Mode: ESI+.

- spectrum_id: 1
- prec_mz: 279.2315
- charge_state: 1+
57.0705, 292 [C4H9+]; 67.0547, 659 [C5H7+]; 69.0703, 188 [C5H9+]; 71.0860, 293 [C5H11+]
79.0545, 154 [C6H7+]; 81.0702, 1000 [C6H9+]; 83.0858, 157 [C6H11+]; 93.0701, 369 [C7H9+]
95.0857, 934 [C7H11+]; 99.0806, 296 [C6H11O+]; 107.0857, 334 [C8H11+]; 109.1014, 475 [C8H13+]
113.0962, 174 [C7H13O+]; 121.1014, 286; 123.1170, 251 [C9H15+]; 133.1015, 179
135.1170, 245 [C10H15+]; 137.1328, 154 [C10H17+]; 147.1171, 176 [C11H15+]; 149.0235, 166
261.2218, 199 [C18H29O+ (H2O lost)]; 279.2319, 763 [C18H31O2+ precursor]
Call: The ion is C18H31O2+. Likely class: Fatty Acyls. RT 4.8 min.

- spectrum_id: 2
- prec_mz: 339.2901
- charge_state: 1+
55.0548, 273 [C4H7+]; 57.0341, 252 [C3H5O+]; 57.0704, 370 [C4H9+]; 67.0546, 400 [C5H7+]
69.0703, 550 [C5H9+]; 71.0495, 148 [C4H7O+]; 71.0859, 320 [C5H11+]; 81.0701, 664 [C6H9+]
83.0858, 502 [C6H11+]; 91.0544, 323 [C7H7+]; 93.0701, 332 [C7H9+]; 95.0857, 654 [C7H11+]
97.1014, 311 [C7H13+]; 107.0857, 295 [C8H11+]; 109.1013, 389 [C8H13+]; 121.1013, 374
123.1169, 221 [C9H15+]; 129.0700, 200 [C10H9+]; 131.0857, 867 [C10H11+]; 135.1169, 288 [C10H15+]
237.2219, 200 [C16H29O+]; 339.2896, 1000 [C21H39O3+ precursor]
Call: The ion is C21H39O3+. May be an in-source fragment. RT 5.1 min.

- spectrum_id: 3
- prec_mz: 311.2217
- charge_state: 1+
57.0704, 256 [C4H9+]; 67.0546, 358 [C5H7+]; 69.0703, 296 [C5H9+]; 71.0859, 410 [C5H11+]
81.0701, 515 [C6H9+]; 83.0858, 302 [C6H11+]; 93.0699, 326 [C7H9+]; 95.0856, 723 [C7H11+]
99.0806, 302 [C6H11O+]; 107.0856, 416 [C8H11+]; 109.1013, 555 [C8H13+]; 119.0857, 263 [C9H11+]
121.1013, 299; 123.0805, 219; 125.0962, 331; 129.0547, 543 [C6H9O3+]
133.1013, 253; 137.0961, 415 [C9H13O+]; 155.1068, 385 [C9H15O2+]; 275.2005, 493 [C18H27O2+ (2 H2O lost)]
293.2111, 1000 [C18H29O3+ (H2O lost)]; 311.2201, 243 [C18H31O4+ precursor]
Call: The ion is C18H31O4+. RT 5.0 min.

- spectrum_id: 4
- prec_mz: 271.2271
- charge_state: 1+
55.0548, 251 [C4H7+]; 57.0704, 286 [C4H9+]; 67.0546, 279 [C5H7+]; 69.0703, 776 [C5H9+]
81.0701, 586 [C6H9+]; 83.0857, 606 [C6H11+]; 93.0700, 220 [C7H9+]; 95.0856, 719 [C7H11+]
97.1013, 561 [C7H13+]; 107.0856, 241 [C8H11+]; 109.1013, 415 [C8H13+]; 111.1169, 293 [C8H15+]
119.0856, 316 [C9H11+]; 121.1012, 345; 123.1168, 224 [C9H15+]; 133.1013, 457
135.1169, 316 [C10H15+]; 147.1169, 383 [C11H15+]; 151.1119, 192; 161.1327, 329
217.1954, 1000 [C16H25+ (3 H2O lost)]; 235.2058, 575 [C16H27O+ (2 H2O lost)]
Call: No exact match. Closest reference: 16-hydroxypalmitic acid, O=C(O)CCCCCCCCCCCCCCCO ([M+H]+ 273.2424), shifted by -2.0157 (-H2). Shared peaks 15, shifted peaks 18. Likely C16H30O3, observed as [M+H]+. Probably two fewer hydrogens (one more ring or double bond); the site is not known. The link is tentative. RT 5.0 min.

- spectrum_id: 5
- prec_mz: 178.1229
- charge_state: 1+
58.0657, 159 [C3H8N+]; 59.0736, 15; 88.0218, 13; 91.0544, 99 [C7H7+ (C4H9NO lost)]
119.0493, 428 [C8H7O+ (C3H9N lost)]; 120.0527, 9; 149.0237, 95; 150.0268, 17
178.1229, 1000 [C11H16NO+ precursor]
Call: The ion is C11H16NO+. RT 4.9 min.
Candidates for C11H16NO [M]+, with the chance of each: (3-formylphenyl)methyl-trimethylazanium, C[N+](C)(C)Cc1cccc(C=O)c1, p=30%; (2-formylphenyl)methyl-trimethylazanium, C[N+](C)(C)Cc1ccccc1C=O, p=27%; trimethyl(phenacyl)azanium, C[N+](C)(C)CC(=O)c1ccccc1, p=16%; (4-formylphenyl)methyl-trimethylazanium, C[N+](C)(C)Cc1ccc(C=O)cc1, p=4%; other, p=23%

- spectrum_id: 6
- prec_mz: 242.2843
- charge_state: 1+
55.0547, 30 [C4H7+]; 57.0704, 358 [C4H9+]; 59.0497, 51; 67.0547, 32
69.0703, 58 [C5H9+]; 71.0859, 310 [C5H11+]; 81.0701, 68; 83.0858, 69 [C6H11+]
85.1014, 177 [C6H13+]; 93.0700, 29; 95.0855, 89; 97.0650, 30
97.1013, 62 [C7H13+]; 99.0807, 49; 107.0856, 32; 109.1014, 71
123.0805, 40; 123.1170, 63; 159.9689, 34; 177.9796, 32
189.1637, 33; 242.2845, 1000 [C16H36N+ precursor]
Call: The ion is C16H36N+. RT 5.0 min.

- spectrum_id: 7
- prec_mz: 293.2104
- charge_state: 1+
67.0547, 127 [C5H7+]; 81.0701, 216 [C6H9+]; 83.0857, 103 [C6H11+]; 93.0700, 139 [C7H9+]
95.0492, 708 [C6H7O+]; 95.0856, 204 [C7H11+]; 105.0699, 104 [C8H9+]; 107.0856, 148 [C8H11+]
109.1012, 142 [C8H13+]; 119.0856, 117 [C9H11+]; 121.1014, 123; 123.0805, 120
145.1014, 104 [C11H13+]; 149.0964, 184 [C10H13O+]; 151.1120, 288 [C10H15O+]; 159.1171, 109 [C12H15+]
163.1120, 231 [C11H15O+]; 177.1275, 110 [C12H17O+]; 223.1332, 221 [C13H19O3+ (C5H10 lost)]; 237.1488, 105 [C14H21O3+ (C4H8 lost)]
275.2005, 327 [C18H27O2+ (H2O lost)]; 293.2108, 1000 [C18H29O3+ precursor]
Call: The ion is C18H29O3+. RT 5.0 min.

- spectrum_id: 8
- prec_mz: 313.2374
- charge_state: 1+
57.0705, 366 [C4H9+]; 67.0547, 202 [C5H7+]; 69.0703, 217 [C5H9+]; 81.0702, 330 [C6H9+]
83.0858, 276 [C6H11+]; 93.0701, 191 [C7H9+]; 95.0857, 379 [C7H11+]; 97.1014, 184 [C7H13+]
107.0857, 217 [C8H11+]; 109.1014, 240 [C8H13+]; 113.0962, 173 [C7H13O+]; 119.0857, 182 [C9H11+]
121.1014, 203; 123.1170, 160 [C9H15+]; 125.0963, 236; 127.1119, 254 [C8H15O+]
133.1013, 197; 147.1171, 166 [C11H15+]; 151.1122, 153 [C10H15O+]; 179.1434, 382 [C12H19O+]
277.2162, 604 [C18H29O2+ (2 H2O lost)]; 295.2265, 1000 [C18H31O3+ (H2O lost)]
Call: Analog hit: FA 18:2;O3 | [M+H-H2O]+ | delta +2.0157 | +H2. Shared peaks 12, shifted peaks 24. That gives C18H33O4+. Likely change: two more hydrogens (a reduced form). The scaffold is a hypothesis. RT 4.9 min.

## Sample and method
Sample origin: Homo sapiens
MS platform: Q Exactive
Material: vagina
Extract: ethanol-water (9:1)
Clinical group: healthy
Method: C18 positive ESI, Q Exactive
Dataset: Amerindians UrbanizationGradient
